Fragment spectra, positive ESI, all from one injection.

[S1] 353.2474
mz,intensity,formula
353.248,100,C24H33O2+ precursor
335.237,37,C24H31O+
211.148,16,C16H19+
271.169,13,C18H23O2+
243.174,13,C17H23O+
317.227,12,C24H29+
235.148,11,C18H19+
143.085,11,C11H11+
157.101,10,C12H13+
95.086,10,C7H11+
225.164,10,C17H21+
253.158,9,C18H21O+
159.117,9,C12H15+
145.101,9,C11H13+
197.132,9,C15H17+
229.159,8,C16H21O+
119.086,8,C9H11+
297.186,8,
307.240,8,
183.117,7,C14H15+
123.081,7,C8H11O+
199.148,7,C15H19+
Annotation: Composition C24H33O2+; not identified further. (p = 0.99). RT 4.6 min.

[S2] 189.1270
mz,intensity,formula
189.127,100,C13H17O+ precursor
147.117,13,C11H15+
119.086,13,C9H11+
133.101,12,C10H13+
161.132,12,C12H17+
105.070,12,C8H9+
147.080,11,C10H11O+
171.117,9,C13H15+
174.104,9,C12H14O+•
187.107,9,
95.086,7,C7H11+
145.102,7,C11H13+
161.096,5,C11H13O+
93.070,5,C7H9+
133.065,5,C9H9O+
131.086,4,C10H11+
143.085,4,C11H11+
81.070,4,C6H9+
91.055,4,C7H7+
107.086,3,C8H11+
79.055,3,C6H7+
156.093,3,C12H12+•
Annotation: Composition C13H17O+; not identified further. (p = 1.00). RT 4.7 min.

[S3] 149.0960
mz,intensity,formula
149.096,100,C10H13O+ precursor
93.070,21,C7H9+
121.101,19,C9H13+
105.070,9,C8H9+
107.086,5,C8H11+
91.055,5,C7H7+
79.055,4,C6H7+
121.029,3,
81.070,3,C6H9+
121.065,2,C8H9O+
123.081,2,C8H11O+
119.086,2,C9H11+
95.050,1,C6H7O+
116.062,1,
103.055,1,C8H7+
126.973,1,
67.055,1,C5H7+
116.966,1,
122.019,1,
144.982,1,
67.936,1,
143.894,1,
Annotation: Composition C10H13O+; not identified further. (p = 1.00). RT 4.8 min.

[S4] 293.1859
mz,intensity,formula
168.102,100,C9H14NO2+
108.081,33,C7H10N+
150.091,13,C9H12NO+
126.092,7,C7H12NO+
293.185,6,C16H25N2O3+ precursor
169.106,4,
275.175,4,C16H23N2O2+
83.086,4,C6H11+
Annotation: Composition C16H25N2O3+; not identified further. (p = 0.98). RT 4.9 min.

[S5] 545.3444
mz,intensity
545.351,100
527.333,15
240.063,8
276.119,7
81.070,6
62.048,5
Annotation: No annotation. RT 4.9 min.

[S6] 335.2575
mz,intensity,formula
299.237,100,C21H31O+
281.226,49,C21H29+
149.133,47,C11H17+
147.117,46,C11H15+
135.117,45,C10H15+
109.102,43,C8H13+
107.086,42,C8H11+
317.250,39,
95.086,37,C7H11+
81.071,33,
161.132,31,C12H17+
159.117,29,C12H15+
121.101,28,C9H13+
133.101,25,C10H13+
255.210,25,C19H27+
119.086,24,C9H11+
93.070,23,
145.101,22,C11H13+
173.132,20,C13H17+
105.070,19,C8H9+
123.117,18,C9H15+
67.055,17,
Annotation: C21H34O3, [M+H]+: 11-Keto-pregnanediol or an isomer (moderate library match). CC(O)C1CCC2C3CCC4CC(O)CCC4(C)C3C(=O)CC12C. Class: Lipids and lipid-like molecules / Steroids and steroid derivatives. RT 4.9 min.

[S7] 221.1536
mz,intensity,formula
161.132,100,C12H17+
221.153,63,C14H21O2+ precursor
107.086,47,C8H11+
203.143,40,C14H19O+
105.070,24,C8H9+
185.133,24,C14H17+
93.070,21,C7H9+
119.086,21,C9H11+
175.149,21,C13H19+
159.117,20,C12H15+
81.070,18,C6H9+
95.086,11,C7H11+
85.065,11,C5H9O+
133.101,11,C10H13+
147.044,11,
79.055,9,C6H7+
165.091,9,C10H13O2+
121.101,8,C9H13+
69.071,7,C5H9+
127.076,7,C7H11O2+
91.055,7,C7H7+
147.117,6,C11H15+
Annotation: Ion C14H21O2+, likely [M+H]+ of C14H20O2; structure open. (p = 0.86). RT 5.0 min.

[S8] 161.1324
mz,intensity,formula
161.133,100,C12H17+ precursor
105.070,69,C8H9+
119.086,53,C9H11+
133.101,41,C10H13+
91.055,19,C7H7+
81.070,16,C6H9+
93.070,14,C7H9+
133.065,10,
67.055,8,C5H7+
95.086,7,C7H11+
79.055,6,C6H7+
69.071,5,C5H9+
106.074,4,
107.086,3,C8H11+
115.054,3,
84.960,3,
120.089,2,
55.055,2,
66.004,2,
70.882,2,
Annotation: Composition C12H17+; not identified further. (p = 0.99). RT 5.0 min.

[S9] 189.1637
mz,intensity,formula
189.164,100,C14H21+ precursor
133.101,30,C10H13+
81.071,29,C6H9+
107.086,25,C8H11+
95.086,24,C7H11+
147.117,16,C11H15+
119.086,15,C9H11+
109.101,13,C8H13+
105.070,12,C8H9+
161.133,10,C12H17+
93.070,9,C7H9+
149.023,9,
174.104,7,
91.055,7,C7H7+
79.055,6,C6H7+
171.116,5,
121.101,5,C9H13+
145.101,4,C11H13+
67.055,4,C5H7+
112.029,3,
Annotation: Composition C14H21+; not identified further. (p = 1.00). RT 5.0 min.

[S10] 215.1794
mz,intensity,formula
215.179,100,C16H23+ precursor
133.101,18,C10H13+
119.086,15,C9H11+
159.117,15,C12H15+
105.070,11,C8H9+
121.101,11,C9H13+
107.086,11,C8H11+
145.101,10,C11H13+
81.071,8,C6H9+
173.132,6,C13H17+
95.086,6,C7H11+
131.086,5,C10H11+
187.148,5,C14H19+
93.070,4,C7H9+
135.117,4,C10H15+
147.117,3,C11H15+
109.101,3,C8H13+
91.055,3,C7H7+
83.086,2,C6H11+
79.055,2,C6H7+
117.070,2,C9H9+
197.133,2,
Annotation: Composition C16H23+; not identified further. Possibly formed in the source. (p = 1.00). RT 5.1 min.

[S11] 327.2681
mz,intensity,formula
215.179,100,C16H23+
327.268,73,C23H35O+ precursor
309.258,32,C23H33+
147.117,20,C11H15+
161.132,18,C12H17+
201.164,18,C15H21+
107.086,17,C8H11+
149.133,12,C11H17+
159.117,10,C12H15+
145.101,9,C11H13+
95.086,9,C7H11+
216.183,9,
121.101,9,C9H13+
213.164,9,C16H21+
119.086,8,C9H11+
109.102,7,C8H13+
93.070,7,C7H9+
199.148,7,C15H19+
81.070,7,C6H9+
105.070,6,C8H9+
133.101,6,C10H13+
163.148,6,C12H19+
Annotation: Composition C23H35O+; not identified further. Class: Steroids and steroid derivatives. (p = 1.00). RT 5.1 min.

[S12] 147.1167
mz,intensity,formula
147.117,100,C11H15+ precursor
105.070,56,C8H9+
119.086,43,C9H11+
91.055,29,C7H7+
119.049,10,
124.015,7,
81.071,6,C6H9+
79.055,5,C6H7+
67.055,5,C5H7+
69.071,4,C5H9+
93.070,4,C7H9+
106.073,3,
145.101,3,
120.089,3,
55.055,2,C4H7+
123.964,2,
Annotation: Composition C11H15+; not identified further. (p = 1.00). RT 5.1 min.

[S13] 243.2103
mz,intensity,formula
243.210,100,C18H27+ precursor
147.117,17,C11H15+
95.086,13,C7H11+
187.148,13,C14H19+
135.117,13,C10H15+
81.070,12,C6H9+
149.132,12,C11H17+
161.132,10,C12H17+
133.101,10,C10H13+
107.086,10,C8H11+
109.101,8,C8H13+
121.101,7,C9H13+
173.132,7,C13H17+
105.070,7,C8H9+
93.070,6,C7H9+
201.164,6,C15H21+
119.086,5,C9H11+
159.117,5,C12H15+
145.101,4,C11H13+
131.086,3,C10H11+
225.164,2,
67.055,2,C5H7+
Annotation: Composition C18H27+; not identified further. (p = 1.00). RT 5.1 min.

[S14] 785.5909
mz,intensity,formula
357.278,100,C24H37O2+
81.070,26,C6H9+
161.132,24,C12H17+
135.117,14,C10H15+
221.154,11,C14H21O2+
358.281,9,
175.148,9,C13H19+
339.267,7,C24H35O+
147.117,7,C11H15+
275.200,7,C18H27O2+
215.179,7,C16H23+
149.132,7,C11H17+
133.101,6,C10H13+
189.164,6,C14H21+
95.086,6,C7H11+
107.086,6,C8H11+
109.101,5,C8H13+
181.123,5,C11H17O2+
247.169,4,C16H23O2+
195.137,4,C12H19O2+
121.101,4,C9H13+
163.148,4,C12H19+
Annotation: Composition C48H81O8+; not identified further. Class: Steroids and steroid derivatives. (p = 1.00). RT 5.1 min.
Possible structures for C24H40O4 [2M+H]+ (probability): Hyodeoxycholic acid, CC(CCC(=O)O)C1CCC2C3CC(O)C4CC(O)CCC4(C)C3CCC12C, p=0.30; ChenoDeoxyCholic acid, CC(CCC(=O)O)C1CCC2C3C(O)CC4CC(O)CCC4(C)C3CCC12C, p=0.12; CC(CCC(=O)O)C1CCC2C3CCC4CC(O)CCC4(C)C3C(O)CC12C, p=0.04; something else, p=0.54

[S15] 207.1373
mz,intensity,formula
147.117,100,C11H15+
119.086,21,C9H11+
207.138,19,C13H19O2+ precursor
189.127,18,C13H17O+
105.070,16,C8H9+
161.132,13,C12H17+
145.101,12,C11H13+
107.086,11,C8H11+
93.070,11,C7H9+
133.101,10,C10H13+
171.117,7,C13H15+
55.055,6,C4H7+
148.120,6,
56.966,6,
81.070,5,C6H9+
91.055,5,C7H7+
79.055,4,C6H7+
99.045,4,
69.071,4,
147.080,3,
Annotation: Composition C13H19O2+; not identified further. (p = 1.00). RT 5.2 min.

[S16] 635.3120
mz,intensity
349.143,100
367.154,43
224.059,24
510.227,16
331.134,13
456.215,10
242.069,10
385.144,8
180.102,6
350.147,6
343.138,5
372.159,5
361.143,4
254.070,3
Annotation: Unknown. RT 5.2 min.

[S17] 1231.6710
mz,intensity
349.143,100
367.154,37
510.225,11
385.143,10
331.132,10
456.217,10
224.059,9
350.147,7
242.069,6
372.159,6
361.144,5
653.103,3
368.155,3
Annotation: No confident match or formula. RT 5.2 min.

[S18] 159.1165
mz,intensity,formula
159.117,100,C12H15+ precursor
131.086,17,C10H11+
117.070,11,C9H9+
144.093,10,C11H12+•
105.070,6,C8H9+
119.086,3,C9H11+
67.055,3,C5H7+
129.070,2,C10H9+
91.055,2,C7H7+
157.101,2,
130.078,1,
143.085,1,C11H11+
79.055,1,C6H7+
81.070,1,C6H9+
93.070,1,C7H9+
145.097,1,
132.089,1,
115.054,1,
Annotation: Composition C12H15+; not identified further. (p = 1.00). RT 5.2 min.

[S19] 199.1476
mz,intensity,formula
199.148,100,C15H19+ precursor
157.101,24,C12H13+
143.085,15,C11H11+
105.070,5,C8H9+
171.116,5,C13H15+
93.070,4,C7H9+
145.101,4,C11H13+
131.086,3,C10H11+
133.101,3,C10H13+
67.055,3,C5H7+
129.070,3,C10H9+
91.055,2,C7H7+
119.086,2,C9H11+
142.078,2,
81.070,2,C6H9+
184.125,2,
95.086,2,C7H11+
79.055,1,C6H7+
107.086,1,C8H11+
170.108,1,
117.070,1,C9H9+
74.097,1,
Annotation: Composition C15H19+; not identified further. (p = 1.00). RT 5.3 min.

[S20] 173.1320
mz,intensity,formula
173.132,100,C13H17+ precursor
131.086,37,C10H11+
145.101,21,C11H13+
117.070,9,C9H9+
158.109,7,C12H14+•
67.055,4,C5H7+
105.070,4,C8H9+
119.085,3,C9H11+
91.055,3,C7H7+
144.093,3,
81.070,3,C6H9+
150.014,2,
93.070,1,C7H9+
157.097,1,
122.020,1,
79.055,1,
143.086,1,
129.070,1,
Annotation: Composition C13H17+; not identified further. (p = 1.00). RT 5.3 min.
Possible structures (probability): 4,6,7-trimethyl-1,2,3,4-tetrahydronaphthalen-1-ol, Cc1cc2c(cc1C)C(O)CCC2C as [M+H-H2O]+, p=0.10; 2,2,4,7-tetramethyl-1,3-dihydroinden-1-ol, Cc1ccc(C)c2c1CC(C)(C)C2O as [M+H-H2O]+, p=0.04; 1,1,6-Trimethyl-1,2-dihydronaphthalene, Cc1ccc2c(c1)C=CCC2(C)C as [M+H]+, p=0.03; something else, p=0.83

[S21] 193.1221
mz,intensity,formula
147.117,100,C11H15+
135.044,31,C8H7O2+
105.070,20,C8H9+
119.086,11,C9H11+
193.122,11,C12H17O2+ precursor
161.059,10,
133.065,9,C9H9O+
58.066,9,
133.101,6,C10H13+
148.120,5,
175.112,5,C12H15O+
93.070,4,C7H9+
107.086,4,
Annotation: Ion C12H17O2+, likely [M+H]+ of C12H16O2; structure open. (p = 0.95). RT 5.4 min.
Possible structures for C12H16O2 [M+H]+ (probability): Senkyunolide A, CCCCC1OC(=O)C2=C1CCC=C2, p=0.37; 5-methyl-2-oxatricyclo[6.3.1.04,12]dodec-7-en-3-one, CC1CC=C2CCCC3OC(=O)C1C23, p=0.08; CCC1(C)C2OC(=O)C3C=CCCC321, p=0.03; something else, p=0.52

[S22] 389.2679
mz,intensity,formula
325.252,100,C23H33O+
147.117,91,C11H15+
326.256,55,
371.258,53,C24H35O3+
145.101,38,C11H13+
353.247,35,C24H33O2+
372.261,34,
354.250,20,
335.237,20,C24H31O+
148.120,19,
213.164,18,C16H21+
307.241,17,C23H31+
161.132,16,C12H17+
199.148,15,C15H19+
133.101,14,C10H13+
159.117,14,C12H15+
119.086,13,C9H11+
107.086,13,C8H11+
389.268,12,C24H37O4+ precursor
336.240,12,
309.257,12,C23H33+
211.148,11,C16H19+
Annotation: Composition C24H37O4+; not identified further. Class: Steroids and steroid derivatives. (p = 1.00). RT 5.5 min.

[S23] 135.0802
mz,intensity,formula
135.080,100,C9H11O+ precursor
107.086,16,C8H11+
79.055,13,C6H7+
91.055,10,C7H7+
105.070,7,C8H9+
109.065,5,C7H9O+
115.054,1,
93.070,1,C7H9+
119.060,1,
107.049,1,C7H7O+
108.089,1,
65.039,1,
106.073,1,
92.058,1,
Annotation: Composition C9H11O+; not identified further. (p = 1.00). RT 5.5 min.

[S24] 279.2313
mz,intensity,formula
81.070,100,C6H9+
279.233,85,C18H31O2+ precursor
95.086,76,C7H11+
67.055,55,C5H7+
109.102,50,C8H13+
113.096,25,C7H13O+
93.070,24,C7H9+
121.101,24,C9H13+
261.222,21,C18H29O+
147.117,21,C11H15+
71.086,20,C5H11+
123.117,20,C9H15+
99.081,19,C6H11O+
85.102,17,C6H13+
133.101,17,C10H13+
69.071,16,C5H9+
57.071,15,C4H9+
107.086,15,C8H11+
135.116,13,C10H15+
149.024,12,
149.132,12,C11H17+
165.128,12,C11H17O+
Annotation: Composition C18H31O2+; not identified further. Class: Fatty Acyls. (p = 1.00). RT 5.6 min.

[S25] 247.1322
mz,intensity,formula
229.122,100,C15H17O2+
187.112,73,C13H15O+
247.133,62,C15H19O3+ precursor
201.127,56,C14H17O+
99.044,52,C5H7O2+
159.117,34,C12H15+
185.096,31,C13H13O+
145.065,28,C10H9O+
101.060,22,C5H9O2+
119.086,21,C9H11+
133.065,20,C9H9O+
211.112,20,C15H15O+
223.116,19,
124.087,19,
169.101,16,C13H13+
149.059,14,C9H9O2+
183.117,13,C14H15+
173.096,12,C12H13O+
105.070,11,C8H9+
172.088,11,C12H12O+•
121.065,10,C8H9O+
131.085,10,C10H11+
Annotation: Composition C15H19O3+; not identified further. (p = 1.00). RT 5.6 min.

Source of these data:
Organism: Rattus norvegicus
Acquired on: Q Exactive
Study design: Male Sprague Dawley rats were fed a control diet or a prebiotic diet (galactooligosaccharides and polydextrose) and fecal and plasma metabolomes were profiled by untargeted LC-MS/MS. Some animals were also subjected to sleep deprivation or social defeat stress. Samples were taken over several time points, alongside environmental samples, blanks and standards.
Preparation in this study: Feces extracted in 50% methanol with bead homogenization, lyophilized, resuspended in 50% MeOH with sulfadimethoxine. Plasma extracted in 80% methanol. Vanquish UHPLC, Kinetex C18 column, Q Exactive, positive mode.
Latitude and longitude as deposited: 42.06 N, 87.67 W
Treatment: prebiotic diet (GOS and polydextrose)
Material: feces
Strain: Sprague Dawley
Method: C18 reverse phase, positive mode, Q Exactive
Extract: methanol-water methanol-water (1:1)
Time: time point 3
Sleep: ad libitum
Dataset: ONR Primary - Stool and Plasma
Repository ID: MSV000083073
